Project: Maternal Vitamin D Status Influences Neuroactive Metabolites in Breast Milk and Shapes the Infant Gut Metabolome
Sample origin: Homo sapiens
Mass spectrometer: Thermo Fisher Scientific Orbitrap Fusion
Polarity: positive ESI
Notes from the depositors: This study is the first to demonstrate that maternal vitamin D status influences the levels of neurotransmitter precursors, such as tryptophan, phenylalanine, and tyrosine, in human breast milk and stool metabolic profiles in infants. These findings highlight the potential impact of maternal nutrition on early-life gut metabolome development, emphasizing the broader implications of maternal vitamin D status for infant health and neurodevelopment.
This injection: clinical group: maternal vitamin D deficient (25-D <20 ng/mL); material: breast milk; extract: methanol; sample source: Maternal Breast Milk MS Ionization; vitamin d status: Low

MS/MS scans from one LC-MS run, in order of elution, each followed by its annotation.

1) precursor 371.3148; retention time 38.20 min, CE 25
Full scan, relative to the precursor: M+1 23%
71.0855|14.18 (C5H11+); 72.0889|4.73; 83.0492|3.33 (C5H7O+); 101.0596|41.60 (C5H9O2+); 102.0630|13.57; 111.0440|61.04 (C6H7O2+); 112.0474|24.30; 129.0545|100.00 (C6H9O3+); 130.0579|43.33; 147.0650|83.64 (C6H11O4+); 148.0684|36.62; 149.0696|5.99; 242.1829|2.41; 260.1939|3.94
C22H42O4, [M+H]+: Di(2-ethylhexyl) adipate or an isomer (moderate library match). CCCCC(CC)COC(=O)CCCCC(=O)OCC(CC)CCCC. Compound class: Lipids and lipid-like molecules / Fatty Acyls.

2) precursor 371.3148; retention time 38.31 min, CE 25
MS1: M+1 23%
71.0855|11.82 (C5H11+); 83.0492|2.66 (C5H7O+); 101.0596|34.59 (C5H9O2+); 102.0630|1.20; 111.0439|64.45 (C6H7O2+); 112.0474|2.76; 129.0545|100.00 (C6H9O3+); 130.0580|4.30; 147.0650|62.79 (C6H11O4+); 148.0684|2.96; 241.1798|3.40 (C14H25O3+); 259.1905|5.32 (C14H27O4+)
Neutral formula C22H42O4 ([M+H]+); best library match Di(2-ethylhexyl) adipate, SMILES CCCCC(CC)COC(=O)CCCCC(=O)OCC(CC)CCCC. Class: Fatty Acyls.

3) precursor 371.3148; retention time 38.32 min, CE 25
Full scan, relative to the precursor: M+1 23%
71.0855|11.64 (C5H11+); 72.0889|1.34; 83.0491|3.47 (C5H7O+); 101.0596|36.55 (C5H9O2+); 102.0630|3.74; 111.0439|60.89 (C6H7O2+); 112.0474|8.54; 129.0544|100.00 (C6H9O3+); 130.0579|14.26; 147.0650|55.96 (C6H11O4+); 148.0684|8.06; 241.1797|2.35 (C14H25O3+); 259.1904|3.93 (C14H27O4+); 260.1939|1.85
Neutral formula C22H42O4 ([M+H]+); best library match Di(2-ethylhexyl) adipate, SMILES C(OC(=O)CCCCC(=O)OCC(CC)CCCC)C(CC)CCCC. (Lipids and lipid-like molecules > Fatty Acyls)

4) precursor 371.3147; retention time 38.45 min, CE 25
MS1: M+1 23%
71.0856|12.02 (C5H11+); 83.0492|2.94 (C5H7O+); 101.0597|35.50 (C5H9O2+); 102.0631|1.31; 111.0440|63.09 (C6H7O2+); 112.0475|2.80; 129.0545|100.00 (C6H9O3+); 130.0580|4.47; 147.0650|63.48 (C6H11O4+); 148.0685|2.80; 241.1797|3.19 (C14H25O3+); 259.1903|4.95 (C14H27O4+)
[M+H]+, C22H42O4, C(CC)(CCCC)COC(=O)CCCCC(=O)OCC(CC)CCCC, Di(2-ethylhexyl) adipate [level 2]. Class: Lipids and lipid-like molecules / Fatty Acyls.

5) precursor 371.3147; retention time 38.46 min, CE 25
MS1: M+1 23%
71.0855|12.83 (C5H11+); 72.0889|1.26; 83.0491|3.63 (C5H7O+); 101.0596|40.06 (C5H9O2+); 102.0630|3.97; 111.0439|65.33 (C6H7O2+); 112.0474|8.30; 129.0544|100.00 (C6H9O3+); 130.0579|14.39; 147.0650|57.42 (C6H11O4+); 148.0684|8.30; 241.1798|2.62 (C14H25O3+); 259.1904|3.72 (C14H27O4+); 260.1939|1.64
Level 2: Di(2-ethylhexyl) adipate | C22H42O4 | [M+H]+ | CCCCC(CC)COC(=O)CCCCC(=O)OCC(CC)CCCC Regioisomers cannot be ruled out by MS2. Class: Lipids and lipid-like molecules > Fatty Acyls.

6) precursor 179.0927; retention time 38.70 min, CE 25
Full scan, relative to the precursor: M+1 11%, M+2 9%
68.0495|5.42 (C4H6N+); 69.0449|3.50; 95.0604|29.25 (C5H7N2+); 96.0557|3.62; 108.0446|4.19 (C6H6NO+); 110.0711|5.40 (C5H8N3+); 116.9717|4.81; 120.0554|8.93 (C6H6N3+); 127.9799|3.82; 137.0821|100.00 (C6H9N4+); 145.9903|2.83; 152.0704|4.92; 155.9745|6.43; 179.0926|22.53 (precursor)
The ion is C8H11N4O+. Confidence 1.00.

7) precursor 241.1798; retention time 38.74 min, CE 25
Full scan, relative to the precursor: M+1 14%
55.0543|38.60 (C4H7+); 57.0700|13.88 (C4H9+); 71.0856|17.76 (C5H11+); 74.9151|11.66; 83.0491|24.39 (C5H7O+); 96.0883|10.60; 101.0596|100.00 (C5H9O2+); 109.1011|11.18 (C8H13+); 111.0440|48.32 (C6H7O2+); 120.0206|10.11; 129.0545|43.46 (C6H9O3+); 177.9554|14.67; 202.0777|38.82; 218.9962|13.73
The ion is C14H25O3+. Confidence 0.99.

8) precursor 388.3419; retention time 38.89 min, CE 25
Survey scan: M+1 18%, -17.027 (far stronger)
71.0855|11.74 (C5H11+); 101.0596|20.29 (C5H9O2+); 111.0440|49.58 (C6H7O2+); 129.0545|82.91 (C6H9O3+); 130.0576|4.05; 147.0650|100.00 (C6H11O4+); 148.0685|3.52; 202.0777|7.92; 235.7641|3.18; 241.1802|8.62; 255.8447|2.97; 259.1904|16.22 (C14H27O4+); 260.1941|5.07; 371.3171|8.61 (C22H43O4+)
Di(2-ethylhexyl) adipate, CCCCC(CC)COC(=O)CCCCC(=O)OCC(CC)CCCC or a close isomer (C22H42O4, [M+NH4]+). Likely class: Fatty Acyls. Confidence 0.93.
Candidates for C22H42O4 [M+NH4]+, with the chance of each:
46% Di(2-ethylhexyl) adipate, CCCCC(CC)COC(=O)CCCCC(=O)OCC(CC)CCCC
54% none of these

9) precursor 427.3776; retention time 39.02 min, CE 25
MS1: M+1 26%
71.0855|36.87 (C5H11+); 85.1012|61.33 (C6H13+); 101.0596|41.70 (C5H9O2+); 111.0440|65.28 (C6H7O2+); 129.0546|100.00 (C6H9O3+); 147.0650|52.34 (C6H11O4+); 149.0447|66.02; 150.0443|9.77; 167.0553|97.07; 168.0552|17.91; 169.0345|11.08; 202.0777|10.35; 269.2113|59.86 (C16H29O3+); 287.2218|11.72 (C16H31O4+)
Likely formula C26H50O4 ([M+H]+, ion C26H51O4+). Likely class: Fatty Acyls. Confidence 0.98.
Candidates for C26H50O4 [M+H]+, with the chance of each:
13% bis(8-methylnonyl) hexanedioate, CC(C)CCCCCCCOC(=O)CCCCC(=O)OCCCCCCCC(C)C
5% didecyl hexanedioate, CCCCCCCCCCOC(=O)CCCCC(=O)OCCCCCCCCCC
4% CC(C)CCCC(C)CCOC(=O)CCCCC(=O)OCCC(C)CCCC(C)C (in silico)
4% bis(5-methyl-2-propan-2-ylhexyl) hexanedioate, CC(C)CCC(COC(=O)CCCCC(=O)OCC(CCC(C)C)C(C)C)C(C)C
4% bis(2-ethyloctyl) hexanedioate, CCCCCCC(CC)COC(=O)CCCCC(=O)OCC(CC)CCCCCC
70% none of these

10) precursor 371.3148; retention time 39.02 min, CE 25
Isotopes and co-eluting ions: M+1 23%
71.0856|11.28 (C5H11+); 83.0492|2.88 (C5H7O+); 101.0597|32.10 (C5H9O2+); 102.0631|1.27; 111.0440|59.67 (C6H7O2+); 112.0475|2.58; 129.0545|100.00 (C6H9O3+); 130.0580|4.72; 147.0650|63.18 (C6H11O4+); 148.0685|2.88; 241.1797|3.10 (C14H25O3+); 259.1904|4.66 (C14H27O4+)
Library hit: Di(2-ethylhexyl) adipate; C22H42O4; [M+H]+; CCCCC(CC)COC(=O)CCCCC(=O)OCC(CC)CCCC. Compound class: Fatty Acyls.

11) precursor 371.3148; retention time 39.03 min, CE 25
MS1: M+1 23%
71.0855|12.03 (C5H11+); 83.0492|3.65 (C5H7O+); 101.0596|37.99 (C5H9O2+); 102.0630|3.91; 111.0439|63.53 (C6H7O2+); 112.0474|8.65; 129.0544|100.00 (C6H9O3+); 130.0579|13.37; 147.0650|56.74 (C6H11O4+); 148.0684|8.08; 241.1798|2.35 (C14H25O3+); 242.1832|1.16; 259.1906|3.50 (C14H27O4+); 260.1939|1.69
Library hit: Di(2-ethylhexyl) adipate; C22H42O4; [M+H]+; C(CCC)C(CC)COC(=O)CCCCC(=O)OCC(CC)CCCC. Compound class: Lipids and lipid-like molecules / Fatty Acyls.

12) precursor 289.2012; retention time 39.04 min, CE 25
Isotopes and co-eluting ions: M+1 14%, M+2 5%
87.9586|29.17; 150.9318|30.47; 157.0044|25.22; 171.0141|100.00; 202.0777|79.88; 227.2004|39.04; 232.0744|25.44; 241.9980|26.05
Not annotated.

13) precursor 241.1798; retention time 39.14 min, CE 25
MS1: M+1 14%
55.0542|39.75 (C4H7+); 57.0700|18.38 (C4H9+); 71.0856|16.30 (C5H11+); 83.0492|19.75 (C5H7O+); 95.0856|13.76 (C7H11+); 97.9108|13.43; 101.0596|100.00 (C5H9O2+); 107.0856|12.77 (C8H11+); 111.0441|63.04 (C6H7O2+); 113.0958|12.34 (C7H13O+); 129.0546|48.14 (C6H9O3+); 202.0777|34.13
The ion is C14H25O3+. Confidence 0.99.

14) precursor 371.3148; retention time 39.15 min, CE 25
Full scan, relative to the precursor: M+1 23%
71.0856|14.58 (C5H11+); 72.0889|5.31; 83.0491|4.35 (C5H7O+); 101.0596|39.62 (C5H9O2+); 102.0630|13.75; 111.0440|62.01 (C6H7O2+); 112.0474|24.37; 129.0545|100.00 (C6H9O3+); 130.0579|42.31; 131.0591|2.95; 147.0650|72.95 (C6H11O4+); 148.0684|34.38; 149.0697|5.11; 260.1938|3.70
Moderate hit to Di(2-ethylhexyl) adipate, CCCCC(CC)COC(=O)CCCCC(=O)OCC(CC)CCCC; C22H42O4 as [M+H]+. The formula is firmer than the structure. Belongs to Lipids and lipid-like molecules > Fatty Acyls.

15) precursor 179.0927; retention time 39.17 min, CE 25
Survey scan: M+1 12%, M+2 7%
68.0495|8.36 (C4H6N+); 69.0449|4.77 (C3H5N2+); 95.0604|31.42 (C5H7N2+); 96.0558|2.74; 108.0444|10.18 (C6H6NO+); 109.9693|2.70; 110.0711|4.66 (C5H8N3+); 113.9637|3.40; 120.0554|8.41 (C6H6N3+); 127.9796|3.28; 137.0821|100.00 (C6H9N4+); 152.0705|4.51; 155.9745|5.22; 179.0925|25.49 (precursor)
The ion is C8H11N4O+. Confidence 1.00.

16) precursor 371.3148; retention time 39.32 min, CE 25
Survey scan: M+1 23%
71.0856|12.62 (C5H11+); 83.0493|2.67 (C5H7O+); 101.0597|34.42 (C5H9O2+); 102.0630|1.15; 111.0440|62.01 (C6H7O2+); 112.0475|2.63; 129.0545|100.00 (C6H9O3+); 130.0580|4.75; 147.0650|59.33 (C6H11O4+); 148.0685|3.08; 241.1797|3.15 (C14H25O3+); 259.1903|4.52 (C14H27O4+)
Neutral formula C22H42O4 ([M+H]+); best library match Di(2-ethylhexyl) adipate, SMILES CCCCC(CC)COC(=O)CCCCC(=O)OCC(CC)CCCC. Belongs to Lipids and lipid-like molecules / Fatty Acyls.

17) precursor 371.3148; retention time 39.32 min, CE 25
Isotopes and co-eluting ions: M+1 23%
71.0855|11.35 (C5H11+); 72.0889|1.31; 83.0491|3.22 (C5H7O+); 101.0596|37.08 (C5H9O2+); 102.0630|3.31; 111.0439|62.11 (C6H7O2+); 112.0473|8.42; 129.0544|100.00 (C6H9O3+); 130.0579|14.04; 147.0649|54.83 (C6H11O4+); 148.0684|8.03; 241.1797|2.49 (C14H25O3+); 259.1903|3.90 (C14H27O4+); 260.1938|1.54
Neutral formula C22H42O4 ([M+H]+); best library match Di(2-ethylhexyl) adipate, SMILES CCCCC(CC)COC(=O)CCCCC(=O)OCC(CC)CCCC. Class: Fatty Acyls.

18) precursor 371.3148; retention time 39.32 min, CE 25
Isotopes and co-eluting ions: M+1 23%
71.0855|13.02 (C5H11+); 72.0889|4.34; 83.0491|4.18 (C5H7O+); 101.0596|41.43 (C5H9O2+); 102.0630|13.21; 111.0440|57.96 (C6H7O2+); 112.0474|24.93; 129.0545|100.00 (C6H9O3+); 130.0579|39.23; 147.0650|73.00 (C6H11O4+); 148.0684|32.54; 149.0696|4.86; 242.1833|2.64; 260.1939|4.12
Level 3: C22H42O4 | [M+H]+ | Di(2-ethylhexyl) adipate or isomer | CCCCC(CC)COC(=O)CCCCC(=O)OCC(CC)CCCC. (Lipids and lipid-like molecules / Fatty Acyls)

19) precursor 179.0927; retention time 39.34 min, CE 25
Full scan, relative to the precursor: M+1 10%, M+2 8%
68.0495|7.46 (C4H6N+); 69.0449|3.78; 95.0604|31.13 (C5H7N2+); 96.0555|5.21 (C4H6N3+); 108.0444|8.14 (C6H6NO+); 110.0715|5.07 (C5H8N3+); 113.9638|7.93; 116.9719|3.86; 120.0555|7.99 (C6H6N3+); 127.9797|5.71; 134.0603|5.30; 137.0821|100.00 (C6H9N4+); 152.0705|8.11; 179.0926|24.32 (precursor)
Likely formula C8H10N4O ([M+H]+, ion C8H11N4O+). Confidence 0.89.

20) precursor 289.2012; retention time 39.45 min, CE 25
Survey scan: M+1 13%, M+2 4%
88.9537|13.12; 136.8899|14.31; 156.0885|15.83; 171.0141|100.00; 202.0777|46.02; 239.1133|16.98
No confident match or formula.

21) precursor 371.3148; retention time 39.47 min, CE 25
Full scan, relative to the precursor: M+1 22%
71.0856|11.45 (C5H11+); 83.0492|2.55 (C5H7O+); 101.0597|34.74 (C5H9O2+); 102.0631|1.22; 111.0440|62.74 (C6H7O2+); 112.0475|2.73; 129.0545|100.00 (C6H9O3+); 130.0580|4.49; 147.0650|62.06 (C6H11O4+); 148.0685|2.85; 241.1797|3.12 (C14H25O3+); 259.1904|4.48 (C14H27O4+)
[M+H]+, C22H42O4, CCCCC(CC)COC(=O)CCCCC(=O)OCC(CC)CCCC, Di(2-ethylhexyl) adipate [level 2]. Belongs to Lipids and lipid-like molecules / Fatty Acyls.

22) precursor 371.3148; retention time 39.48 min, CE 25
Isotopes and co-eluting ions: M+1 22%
71.0856|11.53 (C5H11+); 72.0890|1.17; 83.0492|3.66 (C5H7O+); 101.0597|37.55 (C5H9O2+); 102.0631|4.15; 111.0440|62.40 (C6H7O2+); 112.0475|7.61; 129.0545|100.00 (C6H9O3+); 130.0580|13.57; 147.0650|56.79 (C6H11O4+); 148.0685|8.33; 241.1798|2.57 (C14H25O3+); 259.1904|4.30 (C14H27O4+); 260.1935|1.48
Di(2-ethylhexyl) adipate, C22H42O4, [M+H]+, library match (level 2). SMILES CCCCC(CC)COC(=O)CCCCC(=O)OCC(CC)CCCC. Compound class: Lipids and lipid-like molecules / Fatty Acyls.
